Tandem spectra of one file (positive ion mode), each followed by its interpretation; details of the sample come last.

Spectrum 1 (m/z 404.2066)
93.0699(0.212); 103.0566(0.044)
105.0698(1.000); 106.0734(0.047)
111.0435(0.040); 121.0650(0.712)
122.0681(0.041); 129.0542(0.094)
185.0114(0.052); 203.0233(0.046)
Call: Likely formula C22H26O6 ([M+NH4]+, ion C22H30NO6+). (p = 0.97). tR 5.3 min.
Candidates for C22H26O6 [M+NH4]+, with the chance of each: 46% Cc1ccc(C2OC3COC(c4ccc(C)cc4)OC3C(C(O)CO)O2)cc1; 8% Cc1ccc(C2OCC(C(O)C(O)C3COC(c4ccc(C)cc4)O3)O2)cc1; 5% Cc1ccccc1C1OC2COC(c3ccccc3C)OC2C(C(O)CO)O1; 5% Cc1ccc(C2OCC(C3OC(c4ccc(C)cc4)OC3C(O)CO)O2)cc1; 36% none of these
Peak formulas, by exact mass: m/z 93.0699 C7H9+; m/z 105.0698 C8H9+; m/z 111.0435 C6H7O2+; m/z 121.0650 C8H9O+; m/z 129.0542 C6H9O3+

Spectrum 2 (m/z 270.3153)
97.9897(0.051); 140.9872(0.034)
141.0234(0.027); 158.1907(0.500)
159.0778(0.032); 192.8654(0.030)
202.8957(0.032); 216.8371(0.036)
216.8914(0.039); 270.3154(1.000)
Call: The ion is C18H40N+. Class: Organonitrogen compounds. (p = 0.97). tR 6.0 min.
Peak formulas, by exact mass: m/z 158.1907 C10H24N+; m/z 270.3154 C18H40N+ precursor

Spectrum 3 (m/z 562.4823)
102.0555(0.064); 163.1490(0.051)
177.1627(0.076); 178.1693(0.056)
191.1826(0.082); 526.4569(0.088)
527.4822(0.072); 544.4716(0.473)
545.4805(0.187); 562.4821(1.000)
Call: The ion is C35H64NO4+. (p = 0.94). tR 7.6 min.
Peak formulas, by exact mass: m/z 102.0555 C4H8NO2+; m/z 177.1627 C13H21+; m/z 544.4716 C35H62NO3+ (loss of H2O); m/z 545.4805 C35H63NO3+•; m/z 562.4821 C35H64NO4+ precursor

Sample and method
Acquired on: impact
Method: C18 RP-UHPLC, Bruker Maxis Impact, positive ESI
Run type: blank
Study: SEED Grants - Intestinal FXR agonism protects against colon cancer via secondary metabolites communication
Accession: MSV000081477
